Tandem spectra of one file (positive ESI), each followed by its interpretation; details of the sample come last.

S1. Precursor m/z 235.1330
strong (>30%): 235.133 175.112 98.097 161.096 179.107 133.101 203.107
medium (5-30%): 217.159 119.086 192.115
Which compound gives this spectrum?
The ion is C14H19O3+. (p = 1.00). RT 8.6 min.
Fragment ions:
- 235.133 = C14H19O3+ (precursor)
- 203.107 = C13H15O2+ (loss of CH4O)
- 192.115 = C12H16O2+•
- 179.107 = C11H15O2+ (loss of C3H4O)
- 175.112 = C12H15O+ (loss of C2H4O2)
- 161.096 = C11H13O+ (loss of C3H6O2)
- 133.101 = C10H13+ (loss of C4H6O3)
- 119.086 = C9H11+ (loss of C5H8O3)

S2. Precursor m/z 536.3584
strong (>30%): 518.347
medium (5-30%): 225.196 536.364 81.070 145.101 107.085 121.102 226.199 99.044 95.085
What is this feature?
The ion is C30H50NO7+. (p = 0.99). RT 8.4 min.
Fragment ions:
- 536.364 = C30H50NO7+ (precursor)
- 518.347 = C30H48NO6+ (loss of H2O)
- 121.102 = C9H13+
- 107.085 = C8H11+
- 99.044 = C5H7O2+
- 95.085 = C7H11+
- 81.070 = C6H9+

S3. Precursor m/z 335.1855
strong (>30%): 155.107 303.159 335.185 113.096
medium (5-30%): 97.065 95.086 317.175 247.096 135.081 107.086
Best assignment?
The ion is C19H27O5+. (p = 1.00). RT 8.2 min.
Fragment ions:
- 335.185 = C19H27O5+ (precursor)
- 317.175 = C19H25O4+ (loss of H2O)
- 303.159 = C18H23O4+ (loss of CH4O)
- 247.096 = C14H15O4+ (loss of C5H12O)
- 155.107 = C9H15O2+ (loss of C10H12O3)
- 135.081 = C9H11O+
- 113.096 = C7H13O+
- 107.086 = C8H11+
- 97.065 = C6H9O+
- 95.086 = C7H11+

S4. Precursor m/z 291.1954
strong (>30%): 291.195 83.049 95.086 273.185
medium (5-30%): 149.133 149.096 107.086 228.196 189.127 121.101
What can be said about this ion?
The ion is C18H27O3+. (p = 1.00). RT 8.4 min.
Fragment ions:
- 291.195 = C18H27O3+ (precursor)
- 273.185 = C18H25O2+ (loss of H2O)
- 189.127 = C13H17O+ (loss of C5H10O2)
- 149.133 = C11H17+ (loss of C7H10O3)
- 149.096 = C10H13O+ (loss of C8H14O2)
- 121.101 = C9H13+ (loss of C9H14O3)
- 107.086 = C8H11+ (loss of C10H16O3)
- 95.086 = C7H11+ (loss of C11H16O3)
- 83.049 = C5H7O+

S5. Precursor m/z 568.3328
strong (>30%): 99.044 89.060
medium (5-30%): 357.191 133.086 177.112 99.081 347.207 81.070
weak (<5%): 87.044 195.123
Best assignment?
Likely formula C26H46O12 ([M+NH4]+, ion C26H50NO12+). (p = 0.98). RT 8.2 min.
Fragment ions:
- 347.207 = C17H31O7+
- 177.112 = C8H17O4+
- 133.086 = C6H13O3+
- 99.081 = C6H11O+
- 99.044 = C5H7O2+
- 89.060 = C4H9O2+
- 81.070 = C6H9+

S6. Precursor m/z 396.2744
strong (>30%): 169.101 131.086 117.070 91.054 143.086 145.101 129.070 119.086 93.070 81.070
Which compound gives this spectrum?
The ion is C22H38NO5+. (p = 1.00). RT 8.3 min.
Fragment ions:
- 169.101 = C13H13+
- 143.086 = C11H11+
- 131.086 = C10H11+
- 129.070 = C10H9+
- 119.086 = C9H11+
- 117.070 = C9H9+
- 93.070 = C7H9+
- 91.054 = C7H7+
- 81.070 = C6H9+

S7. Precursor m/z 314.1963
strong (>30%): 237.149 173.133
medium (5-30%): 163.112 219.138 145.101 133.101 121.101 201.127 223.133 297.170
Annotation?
The ion is C16H28NO5+. (p = 1.00). RT 8.2 min.
Fragment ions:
- 297.170 = C16H25O5+ (loss of NH3)
- 237.149 = C14H21O3+ (loss of C2H7NO2)
- 223.133 = C13H19O3+ (loss of C3H9NO2)
- 219.138 = C14H19O2+ (loss of C2H9NO3)
- 201.127 = C14H17O+ (loss of C2H11NO4)
- 173.133 = C13H17+ (loss of C3H11NO5)
- 163.112 = C11H15O+ (loss of C5H13NO4)
- 133.101 = C10H13+ (loss of C6H15NO5)
- 121.101 = C9H13+ (loss of C7H15NO5)

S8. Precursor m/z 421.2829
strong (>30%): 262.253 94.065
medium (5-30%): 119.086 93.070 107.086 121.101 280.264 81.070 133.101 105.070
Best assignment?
Likely formula C20H41N2O5P ([M+H]+, ion C20H42N2O5P+). Likely class: Organic phosphoric acids and derivatives. (p = 0.92). RT 8.2 min.
Possible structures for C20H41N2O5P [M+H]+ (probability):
- 0.16 CCCCCCCCCC=CCCC=CC(O)C(N)COP(=O)(O)OCCN (in silico)
- 0.84 none of these
Fragment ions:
- 280.264 = C18H34NO+ (loss of C2H8NO4P)
- 262.253 = C18H32N+ (loss of C2H10NO5P)
- 133.101 = C10H13+
- 121.101 = C9H13+
- 119.086 = C9H11+
- 107.086 = C8H11+
- 105.070 = C8H9+
- 94.065 = C6H8N+
- 93.070 = C7H9+
- 81.070 = C6H9+

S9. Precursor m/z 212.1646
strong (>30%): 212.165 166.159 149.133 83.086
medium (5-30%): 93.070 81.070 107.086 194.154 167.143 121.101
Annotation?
The ion is C12H22NO2+. (p = 1.00). RT 8.1 min.
Fragment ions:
- 212.165 = C12H22NO2+ (precursor)
- 194.154 = C12H20NO+ (loss of H2O)
- 167.143 = C11H19O+ (loss of CH3NO)
- 166.159 = C11H20N+ (loss of CH2O2)
- 149.133 = C11H17+ (loss of CH5NO2)
- 121.101 = C9H13+ (loss of C3H9NO2)
- 107.086 = C8H11+ (loss of C4H11NO2)
- 93.070 = C7H9+ (loss of C5H13NO2)
- 83.086 = C6H11+ (loss of C6H11NO2)
- 81.070 = C6H9+ (loss of C6H13NO2)

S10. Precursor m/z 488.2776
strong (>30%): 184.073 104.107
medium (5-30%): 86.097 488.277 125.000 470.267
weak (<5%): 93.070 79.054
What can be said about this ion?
Fragments are those of a lysophosphatidylcholine. Mass fits LPC 16:4, C24H42NO7P, as [M+H]+. Double-bond position and branching are not determined. RT 8.6 min.
Fragment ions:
- 488.277 = C24H43NO7P+ (precursor)
- 470.267 = C24H41NO6P+ (loss of H2O)
- 184.073 = C5H15NO4P+
- 125.000 = C2H6O4P+
- 104.107 = C5H14NO+
- 86.097 = C5H12N+

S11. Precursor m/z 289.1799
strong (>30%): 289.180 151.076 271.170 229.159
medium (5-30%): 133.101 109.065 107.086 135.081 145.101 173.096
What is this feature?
The ion is C18H25O3+. (p = 1.00). RT 8.3 min.
Fragment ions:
- 289.180 = C18H25O3+ (precursor)
- 271.170 = C18H23O2+ (loss of H2O)
- 229.159 = C16H21O+ (loss of C2H4O2)
- 173.096 = C12H13O+ (loss of C6H12O2)
- 151.076 = C9H11O2+ (loss of C9H14O)
- 135.081 = C9H11O+ (loss of C9H14O2)
- 133.101 = C10H13+ (loss of C8H12O3)
- 109.065 = C7H9O+ (loss of C11H16O2)
- 107.086 = C8H11+ (loss of C10H14O3)

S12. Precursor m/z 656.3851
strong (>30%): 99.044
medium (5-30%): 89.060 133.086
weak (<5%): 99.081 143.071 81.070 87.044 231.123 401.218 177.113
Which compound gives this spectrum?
Likely formula C30H54O14 ([M+NH4]+, ion C30H58NO14+). Likely class: Carboxylic acids and derivatives. (p = 0.99). RT 8.3 min.
Fragment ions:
- 133.086 = C6H13O3+
- 99.081 = C6H11O+
- 99.044 = C5H7O2+
- 89.060 = C4H9O2+

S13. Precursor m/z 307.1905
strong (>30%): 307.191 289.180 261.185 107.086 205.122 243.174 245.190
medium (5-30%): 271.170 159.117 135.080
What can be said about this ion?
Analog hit: parthenolide | C=C1C(=O)OC2C1CCC(C)=CCCC1(C)OC21 | [M+H]+ | delta +58.0419 | +C3H6O. So [M+H]+ of C18H26O4. The link is tentative. RT 8.2 min.
Fragment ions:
- 307.191 = C18H27O4+ (precursor)
- 289.180 = C18H25O3+ (loss of H2O)
- 271.170 = C18H23O2+ (loss of 2 H2O)
- 261.185 = C17H25O2+ (loss of CH2O2)
- 245.190 = C17H25O+ (loss of CH2O3)
- 243.174 = C17H23O+ (loss of CH2O2 + H2O)
- 205.122 = C13H17O2+ (loss of C5H10O2)
- 159.117 = C12H15+ (loss of C6H12O4)
- 107.086 = C8H11+

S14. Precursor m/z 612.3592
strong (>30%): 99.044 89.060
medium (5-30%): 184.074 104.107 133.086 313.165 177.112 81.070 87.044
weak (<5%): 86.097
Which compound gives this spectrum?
Likely formula C28H50O13 ([M+NH4]+, ion C28H54NO13+). (p = 0.96). RT 8.3 min.
Fragment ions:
- 313.165 = C16H25O6+
- 184.074 = C9H12O4+•
- 177.112 = C8H17O4+
- 133.086 = C6H13O3+
- 99.044 = C5H7O2+
- 89.060 = C4H9O2+
- 87.044 = C4H7O2+
- 81.070 = C6H9+

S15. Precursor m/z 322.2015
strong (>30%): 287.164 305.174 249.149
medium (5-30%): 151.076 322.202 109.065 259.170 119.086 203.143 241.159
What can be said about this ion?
Likely formula C18H24O4 ([M+NH4]+, ion C18H28NO4+). (p = 0.94). RT 8.4 min.
Possible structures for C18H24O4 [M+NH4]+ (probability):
- 0.14 CC1=CC(=O)C(C)(CCC(=O)O)C2C3CC4CC12CC4(C)O3
- 0.13 CC(C=CC1(O)C(C)=C(C2CC2)C(=O)CC1(C)C)=CC(=O)O
- 0.06 C=CCC1=C(C)C(O)(C=CC(C)=CC(=O)O)C(C)(C)CC1=O
- 0.06 CC12CCC34CC3(CC(=O)O)C(=O)CCC4C1(C)CCC2=O
- 0.61 none of these
Fragment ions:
- 322.202 = C18H28NO4+ (precursor)
- 305.174 = C18H25O4+ (loss of NH3)
- 287.164 = C18H23O3+ (loss of H2O + NH3)
- 259.170 = C17H23O2+ (loss of CH5NO2)
- 249.149 = C15H21O3+ (loss of C3H7NO)
- 241.159 = C17H21O+ (loss of CH7NO3)
- 203.143 = C14H19O+ (loss of C4H9NO3)
- 151.076 = C9H11O2+ (loss of C9H17NO2)
- 119.086 = C9H11+
- 109.065 = C7H9O+

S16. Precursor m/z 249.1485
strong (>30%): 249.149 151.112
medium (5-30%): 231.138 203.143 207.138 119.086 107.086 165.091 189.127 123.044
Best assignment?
The ion is C15H21O3+. (p = 1.00) Possibly an in-source product of S15. RT 8.4 min.
Fragment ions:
- 249.149 = C15H21O3+ (precursor)
- 231.138 = C15H19O2+ (loss of H2O)
- 207.138 = C13H19O2+ (loss of C2H2O)
- 203.143 = C14H19O+ (loss of CH2O2)
- 189.127 = C13H17O+ (loss of C2H4O2)
- 165.091 = C10H13O2+ (loss of C5H8O)
- 151.112 = C10H15O+ (loss of C5H6O2)
- 123.044 = C7H7O2+ (loss of C8H14O)
- 119.086 = C9H11+ (loss of C6H10O3)
- 107.086 = C8H11+ (loss of C7H10O3)

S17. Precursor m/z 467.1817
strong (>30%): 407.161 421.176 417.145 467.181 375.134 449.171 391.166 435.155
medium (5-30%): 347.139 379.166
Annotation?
Likely formula C25H26N2O7 ([M+H]+, ion C25H27N2O7+). (p = 0.76). RT 8.1 min.
Fragment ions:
- 467.181 = C25H27N2O7+ (precursor)
- 449.171 = C25H25N2O6+ (loss of H2O)
- 435.155 = C24H23N2O6+ (loss of CH4O)
- 421.176 = C24H25N2O5+ (loss of CH2O2)
- 417.145 = C24H21N2O5+ (loss of CH6O2)
- 407.161 = C23H23N2O5+ (loss of C2H4O2)
- 391.166 = C23H23N2O4+ (loss of C2H4O3)
- 379.166 = C22H23N2O4+ (loss of C3H4O3)
- 375.134 = C22H19N2O4+ (loss of C3H8O3)
- 347.139 = C21H19N2O3+ (loss of C4H8O4)

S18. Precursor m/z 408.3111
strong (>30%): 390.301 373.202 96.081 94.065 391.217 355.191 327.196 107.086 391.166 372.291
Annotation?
The ion is C24H42NO4+. (p = 0.99). RT 8.5 min.
Fragment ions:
- 390.301 = C24H40NO3+ (loss of H2O)
- 372.291 = C24H38NO2+ (loss of 2 H2O)
- 107.086 = C8H11+
- 96.081 = C6H10N+
- 94.065 = C6H8N+

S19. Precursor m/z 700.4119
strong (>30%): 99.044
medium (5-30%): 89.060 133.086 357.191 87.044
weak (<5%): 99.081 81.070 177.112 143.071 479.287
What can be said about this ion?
Likely formula C32H58O15 ([M+NH4]+, ion C32H62NO15+). Likely class: Carboxylic acids and derivatives. (p = 0.99). RT 8.3 min.
Fragment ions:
- 357.191 = C18H29O7+
- 133.086 = C6H13O3+
- 99.081 = C6H11O+
- 99.044 = C5H7O2+
- 89.060 = C4H9O2+
- 87.044 = C4H7O2+
- 81.070 = C6H9+

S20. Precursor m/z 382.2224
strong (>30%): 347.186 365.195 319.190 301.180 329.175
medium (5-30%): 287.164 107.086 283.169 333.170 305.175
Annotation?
Likely formula C20H28O6 ([M+NH4]+, ion C20H32NO6+). (p = 0.95). RT 8.3 min.
Fragment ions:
- 365.195 = C20H29O6+ (loss of NH3)
- 347.186 = C20H27O5+ (loss of H2O + NH3)
- 333.170 = C19H25O5+ (loss of CH7NO)
- 329.175 = C20H25O4+ (loss of 2 H2O + NH3)
- 319.190 = C19H27O4+ (loss of CH5NO2)
- 305.175 = C18H25O4+ (loss of C2H7NO2)
- 301.180 = C19H25O3+ (loss of CH7NO3)
- 287.164 = C18H23O3+ (loss of C2H9NO3)
- 283.169 = C19H23O2+ (loss of CH9NO4)
- 107.086 = C8H11+

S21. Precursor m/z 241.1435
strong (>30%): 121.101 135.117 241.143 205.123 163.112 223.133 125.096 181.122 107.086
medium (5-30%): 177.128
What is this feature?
Likely formula C13H20O4 ([M+H]+, ion C13H21O4+). (p = 0.96). RT 8.3 min.
Fragment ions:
- 241.143 = C13H21O4+ (precursor)
- 223.133 = C13H19O3+ (loss of H2O)
- 205.123 = C13H17O2+ (loss of 2 H2O)
- 181.122 = C11H17O2+ (loss of C2H4O2)
- 177.128 = C12H17O+ (loss of CH2O2 + H2O)
- 163.112 = C11H15O+ (loss of C2H6O3)
- 135.117 = C10H15+ (loss of C3H6O4)
- 125.096 = C8H13O+ (loss of C5H8O3)
- 121.101 = C9H13+ (loss of C4H8O4)
- 107.086 = C8H11+ (loss of C5H10O4)

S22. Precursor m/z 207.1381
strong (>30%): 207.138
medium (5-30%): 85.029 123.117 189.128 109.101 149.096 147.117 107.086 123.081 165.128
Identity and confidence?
The ion is C13H19O2+. (p = 0.99). RT 8.3 min.
Fragment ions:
- 207.138 = C13H19O2+ (precursor)
- 189.128 = C13H17O+ (loss of H2O)
- 165.128 = C11H17O+ (loss of C2H2O)
- 149.096 = C10H13O+ (loss of C3H6O)
- 147.117 = C11H15+ (loss of C2H4O2)
- 123.117 = C9H15+ (loss of C4H4O2)
- 123.081 = C8H11O+ (loss of C5H8O)
- 109.101 = C8H13+ (loss of C5H6O2)
- 107.086 = C8H11+ (loss of C5H8O2)
- 85.029 = C4H5O2+ (loss of C9H14)

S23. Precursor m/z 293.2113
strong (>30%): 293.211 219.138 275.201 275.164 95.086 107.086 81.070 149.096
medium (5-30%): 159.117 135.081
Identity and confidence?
The ion is C18H29O3+. (p = 0.99). RT 8.5 min.
Fragment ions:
- 293.211 = C18H29O3+ (precursor)
- 275.201 = C18H27O2+ (loss of H2O)
- 219.138 = C14H19O2+ (loss of C4H10O)
- 159.117 = C12H15+ (loss of C6H14O3)
- 149.096 = C10H13O+ (loss of C8H16O2)
- 135.081 = C9H11O+ (loss of C9H18O2)
- 107.086 = C8H11+ (loss of C10H18O3)
- 95.086 = C7H11+ (loss of C11H18O3)
- 81.070 = C6H9+

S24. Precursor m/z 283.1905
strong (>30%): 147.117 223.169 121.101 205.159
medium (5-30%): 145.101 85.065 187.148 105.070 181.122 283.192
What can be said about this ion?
Likely formula C16H26O4 ([M+H]+, ion C16H27O4+). (p = 0.90). RT 8.2 min.
Fragment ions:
- 283.192 = C16H27O4+ (precursor)
- 223.169 = C14H23O2+ (loss of C2H4O2)
- 205.159 = C14H21O+ (loss of C2H6O3)
- 187.148 = C14H19+ (loss of C2H8O4)
- 181.122 = C11H17O2+ (loss of C5H10O2)
- 147.117 = C11H15+ (loss of C5H12O4)
- 121.101 = C9H13+ (loss of C7H14O4)
- 105.070 = C8H9+ (loss of C8H18O4)
- 85.065 = C5H9O+ (loss of C11H18O3)

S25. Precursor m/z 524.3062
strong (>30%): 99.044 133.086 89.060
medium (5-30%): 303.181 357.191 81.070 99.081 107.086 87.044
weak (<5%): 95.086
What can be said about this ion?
Likely formula C24H42O11 ([M+NH4]+, ion C24H46NO11+). Likely class: Organooxygen compounds. (p = 0.95). RT 8.2 min.
Fragment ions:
- 303.181 = C15H27O6+
- 133.086 = C6H13O3+
- 107.086 = C8H11+
- 99.081 = C6H11O+
- 99.044 = C5H7O2+
- 89.060 = C4H9O2+
- 87.044 = C4H7O2+
- 81.070 = C6H9+

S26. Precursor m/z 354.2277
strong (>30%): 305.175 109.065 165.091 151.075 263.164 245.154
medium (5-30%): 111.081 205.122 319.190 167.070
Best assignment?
Likely formula C19H28O5 ([M+NH4]+, ion C19H32NO5+). (p = 0.98). RT 8.5 min.
Fragment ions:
- 319.190 = C19H27O4+ (loss of H2O + NH3)
- 305.175 = C18H25O4+ (loss of CH7NO)
- 263.164 = C16H23O3+ (loss of C3H9NO2)
- 245.154 = C16H21O2+ (loss of C3H11NO3)
- 205.122 = C13H17O2+ (loss of C6H15NO3)
- 167.070 = C9H11O3+ (loss of C10H21NO2)
- 165.091 = C10H13O2+ (loss of C9H19NO3)
- 151.075 = C9H11O2+
- 111.081 = C7H11O+
- 109.065 = C7H9O+

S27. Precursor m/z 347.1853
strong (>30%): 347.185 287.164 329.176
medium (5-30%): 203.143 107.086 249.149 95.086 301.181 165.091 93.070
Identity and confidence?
The ion is C20H27O5+. (p = 1.00). RT 8.3 min.
Fragment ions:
- 347.185 = C20H27O5+ (precursor)
- 329.176 = C20H25O4+ (loss of H2O)
- 301.181 = C19H25O3+ (loss of CH2O2)
- 287.164 = C18H23O3+ (loss of C2H4O2)
- 249.149 = C15H21O3+ (loss of C5H6O2)
- 203.143 = C14H19O+ (loss of C6H8O4)
- 165.091 = C10H13O2+ (loss of C10H14O3)
- 107.086 = C8H11+
- 95.086 = C7H11+
- 93.070 = C7H9+

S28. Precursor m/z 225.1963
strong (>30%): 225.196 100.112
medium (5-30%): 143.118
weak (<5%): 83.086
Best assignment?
[M+H]+ of C13H24N2O: Dicyclohexylurea, O=C(NC1CCCCC1)NC1CCCCC1. Likely class: Organic carbonic acids and derivatives. (p = 0.98). RT 8.4 min.
Possible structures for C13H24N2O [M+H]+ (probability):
- 0.98 Dicyclohexylurea, O=C(NC1CCCCC1)NC1CCCCC1
- 0.02 none of these
Fragment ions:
- 225.196 = C13H25N2O+ (precursor)
- 143.118 = C7H15N2O+ (piece *NC(=O)NC1CCCCC1)
- 100.112 = C6H14N+ (piece *NC1CCCCC1)
- 83.086 = C6H11+ (piece *C1CCCCC1)

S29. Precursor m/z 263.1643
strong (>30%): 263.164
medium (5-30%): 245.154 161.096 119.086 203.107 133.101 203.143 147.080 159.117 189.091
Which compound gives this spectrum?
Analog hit: artemisinin | CC1CCC2C(C)C(=O)OC3OC4(C)CCC1C32OO4 | [M+H-H2O]+ | delta -1.9793 | +CH2 -O. That gives C16H23O3+. The link is tentative. RT 8.3 min.
Fragment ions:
- 263.164 = C16H23O3+ (precursor)
- 245.154 = C16H21O2+ (loss of H2O)
- 203.143 = C14H19O+ (loss of C2H4O2)
- 189.091 = C12H13O2+ (loss of C4H10O)
- 161.096 = C11H13O+ (loss of C5H10O2)
- 159.117 = C12H15+ (loss of C4H8O3)
- 147.080 = C10H11O+ (loss of C6H12O2)
- 133.101 = C10H13+ (loss of C6H10O3)
- 119.086 = C9H11+ (loss of C7H12O3)

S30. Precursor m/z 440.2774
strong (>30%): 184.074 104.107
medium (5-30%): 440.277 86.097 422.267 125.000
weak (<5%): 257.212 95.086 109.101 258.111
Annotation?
Lipid: LPC 12:0 (C20H42NO7P, [M+H]+). RT 8.6 min.
Fragment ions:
- 440.277 = C20H43NO7P+ (precursor)
- 422.267 = C20H41NO6P+ (loss of H2O)
- 257.212 = C15H29O3+ (loss of C5H14NO4P)
- 184.074 = C5H15NO4P+
- 125.000 = C2H6O4P+
- 104.107 = C5H14NO+
- 86.097 = C5H12N+

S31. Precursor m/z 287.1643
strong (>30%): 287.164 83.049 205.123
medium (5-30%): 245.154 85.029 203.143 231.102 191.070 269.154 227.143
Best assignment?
The ion is C18H23O3+. (p = 0.99). RT 8.2 min.
Fragment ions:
- 287.164 = C18H23O3+ (precursor)
- 269.154 = C18H21O2+ (loss of H2O)
- 245.154 = C16H21O2+ (loss of C2H2O)
- 231.102 = C14H15O3+ (loss of C4H8)
- 227.143 = C16H19O+ (loss of C2H4O2)
- 205.123 = C13H17O2+ (loss of C5H6O)
- 203.143 = C14H19O+ (loss of C4H4O2)
- 191.070 = C11H11O3+ (loss of C7H12)
- 85.029 = C4H5O2+
- 83.049 = C5H7O+

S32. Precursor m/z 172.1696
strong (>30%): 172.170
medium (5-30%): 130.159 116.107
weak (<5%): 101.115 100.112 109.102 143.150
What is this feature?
Likely formula C10H21NO ([M+H]+, ion C10H22NO+). Likely class: Carboxylic acids and derivatives. (p = 0.97). RT 8.3 min.
Possible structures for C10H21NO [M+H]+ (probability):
- 0.17 N,N-Dibutylacetamide, CCCCN(CCCC)C(C)=O
- 0.83 none of these
Fragment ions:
- 172.170 = C10H22NO+ (precursor)
- 130.159 = C8H20N+ (loss of C2H2O)
- 116.107 = C6H14NO+ (loss of C4H8)
- 109.102 = C8H13+ (loss of C2H9NO)
- 100.112 = C6H14N+ (loss of C4H8O)

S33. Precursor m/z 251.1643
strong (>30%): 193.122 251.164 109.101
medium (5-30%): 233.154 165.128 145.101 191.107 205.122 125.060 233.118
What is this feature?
The ion is C15H23O3+. (p = 1.00). RT 8.1 min.
Fragment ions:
- 251.164 = C15H23O3+ (precursor)
- 233.154 = C15H21O2+ (loss of H2O)
- 205.122 = C13H17O2+ (loss of C2H6O)
- 193.122 = C12H17O2+ (loss of C3H6O)
- 191.107 = C12H15O2+ (loss of C3H8O)
- 165.128 = C11H17O+ (loss of C4H6O2)
- 125.060 = C7H9O2+ (loss of C8H14O)
- 109.101 = C8H13+ (loss of C7H10O3)

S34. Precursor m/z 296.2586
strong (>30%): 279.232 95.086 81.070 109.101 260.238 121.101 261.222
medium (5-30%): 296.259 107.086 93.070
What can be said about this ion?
The ion is C18H34NO2+. (p = 1.00). RT 8.6 min.
Fragment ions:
- 296.259 = C18H34NO2+ (precursor)
- 279.232 = C18H31O2+ (loss of NH3)
- 261.222 = C18H29O+ (loss of H2O + NH3)
- 260.238 = C18H30N+ (loss of 2 H2O)
- 121.101 = C9H13+ (loss of C9H21NO2)
- 109.101 = C8H13+ (loss of C10H21NO2)
- 107.086 = C8H11+ (loss of C10H23NO2)
- 95.086 = C7H11+
- 93.070 = C7H9+
- 81.070 = C6H9+

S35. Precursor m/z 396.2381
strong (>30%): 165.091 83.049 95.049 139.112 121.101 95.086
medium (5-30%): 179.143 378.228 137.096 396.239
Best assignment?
The ion is C21H34NO6+. (p = 1.00). RT 8.6 min.
Fragment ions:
- 396.239 = C21H34NO6+ (precursor)
- 378.228 = C21H32NO5+ (loss of H2O)
- 179.143 = C12H19O+
- 165.091 = C10H13O2+
- 139.112 = C9H15O+
- 137.096 = C9H13O+
- 121.101 = C9H13+
- 95.086 = C7H11+
- 95.049 = C6H7O+
- 83.049 = C5H7O+

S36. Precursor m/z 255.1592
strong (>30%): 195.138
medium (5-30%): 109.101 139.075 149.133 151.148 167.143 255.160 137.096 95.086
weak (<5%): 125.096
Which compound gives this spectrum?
The ion is C14H23O4+. (p = 0.99). RT 8.3 min.
Fragment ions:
- 255.160 = C14H23O4+ (precursor)
- 195.138 = C12H19O2+ (loss of C2H4O2)
- 167.143 = C11H19O+ (loss of C3H4O3)
- 151.148 = C11H19+ (loss of C3H4O4)
- 149.133 = C11H17+ (loss of C3H6O4)
- 139.075 = C8H11O2+ (loss of C6H12O2)
- 137.096 = C9H13O+ (loss of C5H10O3)
- 125.096 = C8H13O+ (loss of C6H10O3)
- 109.101 = C8H13+ (loss of C6H10O4)
- 95.086 = C7H11+ (loss of C7H12O4)

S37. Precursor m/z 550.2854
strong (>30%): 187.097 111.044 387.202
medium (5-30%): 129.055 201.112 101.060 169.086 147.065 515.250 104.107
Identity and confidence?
Likely formula C25H40O12 ([M+NH4]+, ion C25H44NO12+). Likely class: Carboxylic acids and derivatives. (p = 0.97). RT 8.3 min.
Fragment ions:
- 515.250 = C25H39O11+ (loss of H2O + NH3)
- 387.202 = C19H31O8+ (loss of C6H13NO4)
- 201.112 = C10H17O4+
- 187.097 = C9H15O4+
- 169.086 = C9H13O3+
- 147.065 = C6H11O4+
- 129.055 = C6H9O3+
- 111.044 = C6H7O2+
- 101.060 = C5H9O2+

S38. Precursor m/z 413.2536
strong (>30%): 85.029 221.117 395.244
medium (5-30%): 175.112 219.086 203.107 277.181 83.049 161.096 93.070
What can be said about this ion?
Best ion formula, uncertain: C22H37O7+. (p = 0.80). RT 8.6 min.
Fragment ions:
- 395.244 = C22H35O6+ (loss of H2O)
- 277.181 = C17H25O3+ (loss of C5H12O4)
- 221.117 = C13H17O3+ (loss of C9H20O4)
- 219.086 = C9H15O6+ (loss of C13H22O)
- 203.107 = C13H15O2+
- 175.112 = C12H15O+
- 161.096 = C11H13O+
- 93.070 = C7H9+
- 85.029 = C4H5O2+
- 83.049 = C5H7O+

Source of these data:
Source given for the study: Ocean Environmental Samples
Mass spectrometer: Q Exactive
Sample: method: Q Exactive
Study: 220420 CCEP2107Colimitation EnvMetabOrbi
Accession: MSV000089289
